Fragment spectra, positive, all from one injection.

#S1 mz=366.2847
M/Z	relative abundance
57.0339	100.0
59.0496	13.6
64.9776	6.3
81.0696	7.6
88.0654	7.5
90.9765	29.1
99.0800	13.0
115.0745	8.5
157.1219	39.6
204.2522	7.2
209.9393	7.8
Likely formula C18H36O6 ([M+NH4]+, ion C18H40NO6+). Estimated probability 0.96. Observed at 6.0 min.
Ranked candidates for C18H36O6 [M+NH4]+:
  0.38 C=CCOCC(C)OCC(C)OCC(C)OCC(C)OCC(C)O
  0.17 C=CCOC(C)COC(C)COC(C)COC(C)COC(C)CO
  0.16 CC1COC(C)COC(C)COC(C)COC(C)COC(C)CO1
  0.29 other
Assigned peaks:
  57.0339 = C3H5O+
  59.0496 = C3H7O+
  81.0696 = C6H9+
  99.0800 = C6H11O+
  115.0745 = C6H11O2+
  157.1219 = C9H17O2+

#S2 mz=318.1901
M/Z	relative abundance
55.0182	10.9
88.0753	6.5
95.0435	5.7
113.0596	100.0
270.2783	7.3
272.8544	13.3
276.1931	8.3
Likely formula C15H24O6 ([M+NH4]+, ion C15H28NO6+). Estimated probability 0.96. Observed at 6.4 min.
Ranked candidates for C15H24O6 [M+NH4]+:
  0.21 2-[2-(2-prop-2-enoyloxypropoxy)propoxy]propyl prop-2-enoate, C=CC(=O)OCC(C)OCC(C)OCC(C)OC(=O)C=C
  0.18 C=CC(=O)OCC(C)OCC(C)OC(C)COC(=O)C=C
  0.07 C=CC(=O)OC(C)COCC(C)OCC(C)OC(=O)C=C
  0.05 3-[3-(3-prop-2-enoyloxypropoxy)propoxy]propyl prop-2-enoate, C=CC(=O)OCCCOCCCOCCCOC(=O)C=C
  0.49 other
Assigned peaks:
  55.0182 = C3H3O+
  113.0596 = C6H9O2+

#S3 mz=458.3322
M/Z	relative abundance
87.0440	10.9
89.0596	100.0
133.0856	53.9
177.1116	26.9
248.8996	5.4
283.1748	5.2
Likely formula C21H44O9 ([M+NH4]+, ion C21H48NO9+). Class: Organooxygen compounds. Estimated probability 0.98. Observed at 6.5 min.
Ranked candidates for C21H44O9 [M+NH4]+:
  0.10 CCCCOCC(C)OCCOCCOCCOCCOCCOCCOCCO (in silico)
  0.10 CCCCCOCCOCCOCCOCCOCCOCCOCCOCCO
  0.06 CCC(C)COCCOCCOCCOCCOCCOCCOCCOCCO
  0.05 CC(C)CCOCCOCCOCCOCCOCCOCCOCCOCCO
  0.69 other
Assigned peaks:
  87.0440 = C4H7O2+
  89.0596 = C4H9O2+
  133.0856 = C6H13O3+
  177.1116 = C8H17O4+
  283.1748 = C12H27O7+

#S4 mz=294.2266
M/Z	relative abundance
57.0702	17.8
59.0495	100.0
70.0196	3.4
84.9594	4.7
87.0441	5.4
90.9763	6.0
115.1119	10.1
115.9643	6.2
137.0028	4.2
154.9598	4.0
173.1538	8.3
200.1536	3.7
Likely formula C14H28O5 ([M+NH4]+, ion C14H32NO5+). Estimated probability 0.93. Observed at 6.7 min.
Assigned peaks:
  57.0702 = C4H9+
  59.0495 = C3H7O+
  87.0441 = C4H7O2+
  115.1119 = C7H15O+
  173.1538 = C10H21O2+

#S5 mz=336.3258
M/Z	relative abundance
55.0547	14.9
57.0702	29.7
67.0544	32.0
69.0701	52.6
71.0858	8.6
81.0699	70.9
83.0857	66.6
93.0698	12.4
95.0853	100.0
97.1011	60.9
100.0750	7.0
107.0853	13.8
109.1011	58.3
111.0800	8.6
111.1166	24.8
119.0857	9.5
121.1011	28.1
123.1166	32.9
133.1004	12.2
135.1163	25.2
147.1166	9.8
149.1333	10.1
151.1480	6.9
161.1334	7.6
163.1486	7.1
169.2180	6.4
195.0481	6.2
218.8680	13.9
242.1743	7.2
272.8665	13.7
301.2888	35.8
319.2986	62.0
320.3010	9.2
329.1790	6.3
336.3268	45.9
Ion formula C22H42NO+; adduct and structure open. Estimated probability 0.99. Observed at 8.1 min.
Assigned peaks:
  55.0547 = C4H7+
  57.0702 = C4H9+
  67.0544 = C5H7+
  69.0701 = C5H9+
  71.0858 = C5H11+
  81.0699 = C6H9+
  83.0857 = C6H11+
  93.0698 = C7H9+
  95.0853 = C7H11+
  97.1011 = C7H13+
  100.0750 = C5H10NO+
  107.0853 = C8H11+
  109.1011 = C8H13+
  111.0800 = C7H11O+
  111.1166 = C8H15+
  119.0857 = C9H11+
  121.1011 = C9H13+
  123.1166 = C9H15+
  133.1004 = C10H13+
  135.1163 = C10H15+
  147.1166 = C11H15+
  151.1480 = C11H19+
  163.1486 = C12H19+
  301.2888 = C22H37+ (H2O + NH3 lost)
  319.2986 = C22H39O+ (NH3 lost)
  336.3268 = precursor

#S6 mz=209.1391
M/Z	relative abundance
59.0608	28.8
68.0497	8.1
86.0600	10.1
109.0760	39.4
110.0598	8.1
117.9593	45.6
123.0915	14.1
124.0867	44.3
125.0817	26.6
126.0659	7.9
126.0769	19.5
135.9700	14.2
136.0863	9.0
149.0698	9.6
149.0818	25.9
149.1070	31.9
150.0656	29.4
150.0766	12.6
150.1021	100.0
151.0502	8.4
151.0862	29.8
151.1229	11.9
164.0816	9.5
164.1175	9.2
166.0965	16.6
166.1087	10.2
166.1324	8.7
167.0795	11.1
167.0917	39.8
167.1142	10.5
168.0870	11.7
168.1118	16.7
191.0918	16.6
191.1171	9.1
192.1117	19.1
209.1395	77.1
Ion formula C10H17N4O+; adduct and structure open. This ion alone may not settle the call. Estimated probability 0.97. Observed at 11.8 min.
Assigned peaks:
  59.0608 = C2H7N2+
  68.0497 = C4H6N+
  86.0600 = C4H8NO+
  109.0760 = C6H9N2+
  110.0598 = C6H8NO+ (C4H9N3 lost)
  123.0915 = C7H11N2+ (C3H6N2O lost)
  124.0867 = C6H10N3+ (C4H7NO lost)
  125.0817 = C5H9N4+ (C5H8O lost)
  126.0659 = C5H8N3O+ (C5H9N lost)
  136.0863 = C7H10N3+ (C3H7NO lost)
  149.0698 = C8H9N2O+ (C2H8N2 lost)
  149.0818 = C7H9N4+ (C3H8O lost)
  149.1070 = C9H13N2+ (CH4N2O lost)
  150.0656 = C7H8N3O+ (C3H9N lost)
  150.1021 = C8H12N3+ (C2H5NO lost)
  151.0862 = C8H11N2O+ (C2H6N2 lost)
  151.1229 = C9H15N2+ (CH2N2O lost)
  164.0816 = C8H10N3O+ (C2H7N lost)
  164.1175 = C9H14N3+ (CH3NO lost)
  166.0965 = C8H12N3O+ (C2H5N lost)
  167.0917 = C7H11N4O+ (C3H6 lost)
  192.1117 = C10H14N3O+ (NH3 lost)
  209.1395 = precursor

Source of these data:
Source given for the study: food fermentation metagenome
MS platform: Q Exactive
Preparation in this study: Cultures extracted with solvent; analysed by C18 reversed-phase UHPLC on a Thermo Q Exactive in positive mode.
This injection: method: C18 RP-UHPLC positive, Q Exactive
Title: cheese cultures - Jan 2018
